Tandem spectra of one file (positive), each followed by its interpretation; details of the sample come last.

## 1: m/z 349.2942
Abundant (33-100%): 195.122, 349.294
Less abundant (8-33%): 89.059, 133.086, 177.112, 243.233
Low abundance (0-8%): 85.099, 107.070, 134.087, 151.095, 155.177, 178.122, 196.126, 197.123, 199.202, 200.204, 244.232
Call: Likely formula C19H40O5 ([M+H]+, ion C19H41O5+). Likely class: Organooxygen compounds. Retention time: 334 s.
Ranked candidates for C19H40O5 [M+H]+: 2-[2-[2-(2-undecoxyethoxy)ethoxy]ethoxy]ethanol, CCCCCCCCCCCOCCOCCOCCOCCO: 0.07; 2-[2-[2-(2-undecan-2-yloxyethoxy)ethoxy]ethoxy]ethanol, CCCCCCCCCC(C)OCCOCCOCCOCCO: 0.06; none of these: 0.87
Fragment ions: 107.070: C4H11O3+; 151.095: C6H15O4+; 195.122: C8H19O5+; 243.233: C15H31O2+; 349.294: C19H41O5+ (precursor)

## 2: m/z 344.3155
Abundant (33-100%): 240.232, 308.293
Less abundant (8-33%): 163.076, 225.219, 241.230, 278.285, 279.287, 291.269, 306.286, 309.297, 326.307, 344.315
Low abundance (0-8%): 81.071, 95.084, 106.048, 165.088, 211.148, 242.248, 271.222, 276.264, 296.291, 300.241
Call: Likely formula C20H41NO3 ([M+H]+, ion C20H42NO3+). Retention time: 335 s.
Fragment ions: 81.071: C6H9+; 225.219: C15H29O+; 240.232: C15H30NO+; 242.248: C15H32NO+; 278.285: C19H36N+ (CH6O3 lost); 291.269: C20H35O+ (2 H2O + NH3 lost); 308.293: C20H38NO+ (2 H2O lost); 326.307: C20H40NO2+ (H2O lost); 344.315: C20H42NO3+ (precursor)

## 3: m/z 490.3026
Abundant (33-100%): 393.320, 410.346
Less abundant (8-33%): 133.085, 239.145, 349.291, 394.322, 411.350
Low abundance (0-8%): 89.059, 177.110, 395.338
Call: Likely formula C21H44O9S ([M+NH4]+, ion C21H48NO9S+). Likely class: Organic sulfuric acids and derivatives. Retention time: 336 s.
Ranked candidates for C21H44O9S [M+NH4]+: CCCCCCCCCCCOCCOCCOCCOCCOCCOS(=O)(=O)O (in silico): 0.17; none of these: 0.83
Fragment ions: 89.059: C4H9O2+; 133.085: C6H13O3+; 239.145: C14H23OS+; 393.320: C21H45O6+ (H3NO3S lost)

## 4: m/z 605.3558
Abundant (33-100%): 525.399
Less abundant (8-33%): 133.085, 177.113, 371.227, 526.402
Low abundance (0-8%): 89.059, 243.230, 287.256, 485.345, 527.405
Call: Likely formula C27H56O12S ([M+H]+, ion C27H57O12S+). Likely class: Organic sulfuric acids and derivatives. Retention time: 342 s.
Ranked candidates for C27H56O12S [M+H]+: CCCCCCCCCCCOCCOCCOCCOCCOCCOCCOCCOCCOS(=O)(=O)O (in silico): 0.22; none of these: 0.78
Fragment ions: 89.059: C4H9O2+; 133.085: C6H13O3+; 177.113: C8H17O4+; 243.230: C15H31O2+; 371.227: C16H35O9+; 525.399: C27H57O9+ (SO3 lost)

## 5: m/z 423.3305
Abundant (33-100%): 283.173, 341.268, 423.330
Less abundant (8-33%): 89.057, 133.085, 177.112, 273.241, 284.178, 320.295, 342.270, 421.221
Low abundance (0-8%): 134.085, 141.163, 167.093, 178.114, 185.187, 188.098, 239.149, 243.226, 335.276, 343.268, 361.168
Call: Likely formula C22H46O7 ([M+H]+, ion C22H47O7+). Likely class: Organooxygen compounds. Retention time: 345 s.
Ranked candidates for C22H46O7 [M+H]+: CCCCCCCCCCOCCOCCOCCOCCOCCOCCO: 0.51; CC(C)CCCCCCCOCCOCCOCCOCCOCCOCCO: 0.03; none of these: 0.46
Fragment ions: 133.085: C6H13O3+; 141.163: C10H21+; 177.112: C8H17O4+; 239.149: C10H23O6+; 273.241: C16H33O3+; 283.173: C12H27O7+; 335.276: C18H39O5+ (C4H8O2 lost); 341.268: C20H37O4+ (C2H10O3 lost); 423.330: C22H47O7+ (precursor)

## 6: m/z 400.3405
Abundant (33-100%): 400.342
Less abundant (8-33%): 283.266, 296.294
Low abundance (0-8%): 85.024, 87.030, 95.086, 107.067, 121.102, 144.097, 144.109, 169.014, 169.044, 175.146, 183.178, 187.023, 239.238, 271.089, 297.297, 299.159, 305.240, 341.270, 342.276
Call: Composition C23H46NO4+; not identified further. Likely class: Fatty Acyls. Retention time: 380 s.
Fragment ions: 95.086: C7H11+; 175.146: C13H19+; 239.238: C16H31O+; 296.294: C19H38NO+; 341.270: C20H37O4+ (C3H9N lost); 400.342: C23H46NO4+ (precursor)

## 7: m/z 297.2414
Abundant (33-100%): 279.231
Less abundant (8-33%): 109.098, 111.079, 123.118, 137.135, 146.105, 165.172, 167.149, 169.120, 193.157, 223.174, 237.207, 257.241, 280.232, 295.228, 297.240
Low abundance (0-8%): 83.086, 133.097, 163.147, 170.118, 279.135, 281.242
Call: Composition C18H33O3+; not identified further. Retention time: 382 s.
Fragment ions: 83.086: C6H11+; 111.079: C7H11O+; 163.147: C12H19+; 193.157: C13H21O+; 279.231: C18H31O2+ (H2O lost); 297.240: C18H33O3+ (precursor)

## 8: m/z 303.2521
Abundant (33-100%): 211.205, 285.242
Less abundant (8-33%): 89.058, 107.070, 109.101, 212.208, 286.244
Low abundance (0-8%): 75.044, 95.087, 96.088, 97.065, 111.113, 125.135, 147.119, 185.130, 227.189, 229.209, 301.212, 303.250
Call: Level 3: C17H34O4 | [M+H]+ | MG 14:0 or isomer. Branching and the place of the chain on the backbone are not determined. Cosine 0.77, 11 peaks. Retention time: 392 s.
Fragment ions: 75.044: C3H7O2+; 95.087: C7H11+; 109.101: C8H13+; 211.205: C14H27O+ (C3H8O3 lost); 285.242: C17H33O3+ (H2O lost); 303.250: C17H35O4+ (precursor)

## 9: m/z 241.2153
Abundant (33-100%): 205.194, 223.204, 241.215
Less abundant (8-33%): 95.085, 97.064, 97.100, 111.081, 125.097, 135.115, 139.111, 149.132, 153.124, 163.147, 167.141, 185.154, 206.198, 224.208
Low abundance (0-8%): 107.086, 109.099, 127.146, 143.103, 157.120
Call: Likely formula C15H28O2 ([M+H]+, ion C15H29O2+). Retention time: 412 s.
Fragment ions: 95.085: C7H11+; 97.064: C6H9O+; 97.100: C7H13+; 107.086: C8H11+; 111.081: C7H11O+; 125.097: C8H13O+; 139.111: C9H15O+; 163.147: C12H19+ (C3H10O2 lost); 167.141: C11H19O+ (C4H10O lost); 185.154: C11H21O2+ (C4H8 lost); 205.194: C15H25+ (2 H2O lost); 223.204: C15H27O+ (H2O lost); 241.215: C15H29O2+ (precursor)

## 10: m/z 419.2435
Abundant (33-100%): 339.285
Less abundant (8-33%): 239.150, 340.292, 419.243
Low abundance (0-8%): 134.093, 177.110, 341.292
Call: Likely formula C19H40O6S ([M+Na]+, ion C19H40NaO6S+). Retention time: 424 s.
Ranked candidates for C19H40O6S [M+Na]+: 2-(2-pentadecoxyethoxy)ethyl hydrogen sulfate, CCCCCCCCCCCCCCCOCCOCCOS(=O)(=O)O: 0.20; 1,3-bis(2-ethylhexoxy)propan-2-yl hydrogen sulfate, CCCCC(CC)COCC(COCC(CC)CCCC)OS(=O)(=O)O: 0.07; [(2R)-3-hexadecoxy-2-hydroxypropyl] hydrogen sulfate, CCCCCCCCCCCCCCCCOCC(O)COS(=O)(=O)O: 0.06; 1,3-bis(6-methylheptoxy)propan-2-yl hydrogen sulfate, CC(C)CCCCCOCC(COCCCCCC(C)C)OS(=O)(=O)O: 0.05; none of these: 0.62
Fragment ions: 239.150: C10H23O6+; 339.285: C19H40NaO3+ (SO3 lost); 419.243: C19H40NaO6S+ (precursor)

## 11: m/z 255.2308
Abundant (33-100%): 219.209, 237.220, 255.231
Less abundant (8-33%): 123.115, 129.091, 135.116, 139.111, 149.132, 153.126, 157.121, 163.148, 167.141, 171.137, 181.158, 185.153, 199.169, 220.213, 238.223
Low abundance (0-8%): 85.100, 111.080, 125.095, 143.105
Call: Composition C16H31O2+; not identified further. Retention time: 431 s.
Fragment ions: 85.100: C6H13+; 111.080: C7H11O+; 125.095: C8H13O+; 129.091: C7H13O2+; 135.116: C10H15+; 139.111: C9H15O+; 143.105: C8H15O2+; 153.126: C10H17O+; 157.121: C9H17O2+ (C7H14 lost); 171.137: C10H19O2+ (C6H12 lost); 181.158: C12H21O+ (C4H10O lost); 185.153: C11H21O2+ (C5H10 lost); 199.169: C12H23O2+ (C4H8 lost); 219.209: C16H27+ (2 H2O lost); 237.220: C16H29O+ (H2O lost); 255.231: C16H31O2+ (precursor)

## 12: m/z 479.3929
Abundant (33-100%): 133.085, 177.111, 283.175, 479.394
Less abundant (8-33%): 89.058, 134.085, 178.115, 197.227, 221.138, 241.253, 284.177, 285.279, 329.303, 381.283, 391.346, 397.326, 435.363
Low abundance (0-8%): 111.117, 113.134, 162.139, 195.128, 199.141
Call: Likely formula C26H54O7 ([M+H]+, ion C26H55O7+). Retention time: 442 s.
Ranked candidates for C26H54O7 [M+H]+: 3,6,9,12,15,18-Hexaoxadotriacontan-1-ol, CCCCCCCCCCCCCCOCCOCCOCCOCCOCCOCCO: 0.47; none of these: 0.53
Fragment ions: 111.117: C8H15+; 113.134: C8H17+; 197.227: C14H29+; 241.253: C16H33O+; 283.175: C12H27O7+; 285.279: C18H37O2+; 329.303: C20H41O3+; 381.283: C19H41O7+ (C7H14 lost); 479.394: C26H55O7+ (precursor)

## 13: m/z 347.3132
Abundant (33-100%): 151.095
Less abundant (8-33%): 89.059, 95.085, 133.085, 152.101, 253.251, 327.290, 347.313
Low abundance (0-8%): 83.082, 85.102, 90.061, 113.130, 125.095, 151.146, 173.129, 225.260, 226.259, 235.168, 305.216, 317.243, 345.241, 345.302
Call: Likely formula C20H42O4 ([M+H]+, ion C20H43O4+). Retention time: 445 s.
Ranked candidates for C20H42O4 [M+H]+: 2-[2-(2-tetradecoxyethoxy)ethoxy]ethanol, CCCCCCCCCCCCCCOCCOCCOCCO: 0.58; none of these: 0.42
Fragment ions: 85.102: C6H13+; 95.085: C7H11+; 125.095: C8H13O+; 151.095: C6H15O4+; 253.251: C17H33O+ (C3H10O3 lost); 347.313: C20H43O4+ (precursor)

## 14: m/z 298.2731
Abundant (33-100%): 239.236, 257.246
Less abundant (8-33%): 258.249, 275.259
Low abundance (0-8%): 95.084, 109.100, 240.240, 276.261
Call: Composition C18H36NO2+; not identified further. Retention time: 458 s.
Fragment ions: 95.084: C7H11+; 239.236: C16H31O+ (C2H5NO lost); 257.246: C16H33O2+ (C2H3N lost)

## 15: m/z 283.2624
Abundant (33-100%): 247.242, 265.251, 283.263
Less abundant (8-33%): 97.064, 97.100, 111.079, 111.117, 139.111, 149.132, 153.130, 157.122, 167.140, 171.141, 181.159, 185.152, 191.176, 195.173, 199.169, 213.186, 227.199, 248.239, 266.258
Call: Composition C18H35O2+; not identified further. Retention time: 464 s.
Fragment ions: 97.064: C6H9O+; 97.100: C7H13+; 111.079: C7H11O+; 111.117: C8H15+; 139.111: C9H15O+; 149.132: C11H17+; 157.122: C9H17O2+; 181.159: C12H21O+; 185.152: C11H21O2+ (C7H14 lost); 195.173: C13H23O+ (C5H12O lost); 199.169: C12H23O2+ (C6H12 lost); 213.186: C13H25O2+ (C5H10 lost); 227.199: C14H27O2+ (C4H8 lost); 247.242: C18H31+ (2 H2O lost); 265.251: C18H33O+ (H2O lost); 283.263: C18H35O2+ (precursor)

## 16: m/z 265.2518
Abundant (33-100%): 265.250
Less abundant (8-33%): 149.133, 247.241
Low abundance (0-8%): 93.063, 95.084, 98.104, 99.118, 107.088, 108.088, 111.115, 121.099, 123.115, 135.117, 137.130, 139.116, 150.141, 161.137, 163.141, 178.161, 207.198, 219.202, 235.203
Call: Composition C18H33O+; not identified further. Retention time: 466 s.
Fragment ions: 95.084: C7H11+; 135.117: C10H15+; 149.133: C11H17+; 247.241: C18H31+ (H2O lost); 265.250: C18H33O+ (precursor)

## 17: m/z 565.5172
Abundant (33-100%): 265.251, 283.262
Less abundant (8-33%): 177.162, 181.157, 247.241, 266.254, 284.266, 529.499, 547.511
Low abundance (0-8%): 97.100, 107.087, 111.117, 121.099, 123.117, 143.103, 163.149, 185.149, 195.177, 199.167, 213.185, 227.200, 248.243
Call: Composition C36H69O4+; not identified further. Likely class: Fatty Acyls. Retention time: 467 s.
Fragment ions: 97.100: C7H13+; 111.117: C8H15+; 123.117: C9H15+; 177.162: C13H21+; 181.157: C12H21O+; 213.185: C13H25O2+; 227.200: C14H27O2+; 247.241: C18H31+; 265.251: C18H33O+; 283.262: C18H35O2+; 529.499: C36H65O2+ (2 H2O lost); 547.511: C36H67O3+ (H2O lost)

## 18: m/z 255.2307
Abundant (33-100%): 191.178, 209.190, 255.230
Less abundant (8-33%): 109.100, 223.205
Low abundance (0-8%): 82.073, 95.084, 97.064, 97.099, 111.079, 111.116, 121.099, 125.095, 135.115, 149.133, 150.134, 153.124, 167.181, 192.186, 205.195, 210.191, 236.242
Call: Composition C16H31O2+; not identified further. Likely class: Fatty Acyls. Retention time: 469 s.
Fragment ions: 95.084: C7H11+; 97.064: C6H9O+; 109.100: C8H13+; 111.116: C8H15+; 125.095: C8H13O+; 191.178: C14H23+ (C2H8O2 lost); 205.195: C15H25+ (CH6O2 lost); 209.190: C14H25O+ (C2H6O lost); 223.205: C15H27O+ (CH4O lost); 255.230: C16H31O2+ (precursor)

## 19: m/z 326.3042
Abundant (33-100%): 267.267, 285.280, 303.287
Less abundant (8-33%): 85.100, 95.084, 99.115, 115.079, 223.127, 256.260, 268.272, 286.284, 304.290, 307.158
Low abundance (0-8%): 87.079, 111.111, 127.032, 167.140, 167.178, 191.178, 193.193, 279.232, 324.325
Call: Composition C20H40NO2+; not identified further. Retention time: 492 s.
Fragment ions: 85.100: C6H13+; 87.079: C5H11O+; 193.193: C14H25+; 267.267: C18H35O+ (C2H5NO lost); 285.280: C18H37O2+ (C2H3N lost)

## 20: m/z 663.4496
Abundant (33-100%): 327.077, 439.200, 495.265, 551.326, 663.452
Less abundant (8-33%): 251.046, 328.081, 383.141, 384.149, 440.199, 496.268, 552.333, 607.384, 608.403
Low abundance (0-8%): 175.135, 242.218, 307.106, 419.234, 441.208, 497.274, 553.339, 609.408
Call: C42H63O4P, [M+H]+: Tris(2,4-di-tert-butylphenyl)phosphate or an isomer (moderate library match). CC(C)(C)c1ccc(OP(=O)(Oc2ccc(C(C)(C)C)cc2C(C)(C)C)Oc2ccc(C(C)(C)C)cc2C(C)(C)C)c(C(C)(C)C)c1. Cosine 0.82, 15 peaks. Retention time: 551 s.
Fragment ions: 327.077: C18H16O4P+; 383.141: C22H24O4P+; 439.200: C26H32O4P+; 495.265: C30H40O4P+; 551.326: C34H48O4P+; 553.339: C34H50O4P+; 663.452: C42H64O4P+ (precursor)

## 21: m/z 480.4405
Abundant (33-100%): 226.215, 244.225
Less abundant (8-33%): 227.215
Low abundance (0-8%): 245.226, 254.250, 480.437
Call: Composition C30H58NO3+; not identified further. Retention time: 558 s.
Fragment ions: 226.215: C14H28NO+; 244.225: C14H30NO2+; 480.437: C30H58NO3+ (precursor)

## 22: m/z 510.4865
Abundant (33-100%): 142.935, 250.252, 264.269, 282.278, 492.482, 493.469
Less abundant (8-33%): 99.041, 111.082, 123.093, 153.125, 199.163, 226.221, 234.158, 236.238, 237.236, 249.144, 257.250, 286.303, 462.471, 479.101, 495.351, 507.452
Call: [M+H]+ of Cer 32:1;O2, C32H63NO3 (rule-based lipid annotation). Retention time: 561 s.
Fragment ions: 236.238: C16H30N+; 250.252: C17H32N+; 264.269: C18H34N+; 282.278: C18H36NO+

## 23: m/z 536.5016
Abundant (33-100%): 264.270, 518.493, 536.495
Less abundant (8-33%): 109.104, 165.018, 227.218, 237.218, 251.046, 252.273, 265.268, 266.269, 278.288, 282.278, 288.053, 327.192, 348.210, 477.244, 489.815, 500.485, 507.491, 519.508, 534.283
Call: Cer 18:1;O2/16:1, C34H65NO3, [M+H]+; ceramide by its class-specific fragments. Retention time: 573 s.
Fragment ions: 264.270: C18H34N+; 282.278: C18H36NO+; 500.485: C34H62NO+ (2 H2O lost); 518.493: C34H64NO2+ (H2O lost)

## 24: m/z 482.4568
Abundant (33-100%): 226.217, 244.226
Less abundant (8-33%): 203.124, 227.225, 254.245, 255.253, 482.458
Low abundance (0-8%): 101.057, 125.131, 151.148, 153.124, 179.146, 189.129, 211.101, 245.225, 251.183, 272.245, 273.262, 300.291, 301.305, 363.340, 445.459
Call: Likely formula C30H59NO3 ([M+H]+, ion C30H60NO3+). Likely class: Fatty Acyls. Retention time: 581 s.
Ranked candidates for C30H59NO3 [M+H]+: CCCCCCCCCCCCCCCC(=O)OCCNC(=O)CCCCCCCCCCC (in silico): 0.16; none of these: 0.84
Fragment ions: 151.148: C11H19+; 226.217: C14H28NO+; 244.226: C14H30NO2+; 245.225: C18H29+; 300.291: C18H38NO2+; 482.458: C30H60NO3+ (precursor)

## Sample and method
Sample origin: Homo sapiens
MS platform: maXis
Preparation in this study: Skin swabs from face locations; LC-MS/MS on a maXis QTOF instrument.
Sample: time: day 1, 0 hours after first use; material: facial skin swab; treatment: Colgate facial cleanser
Project: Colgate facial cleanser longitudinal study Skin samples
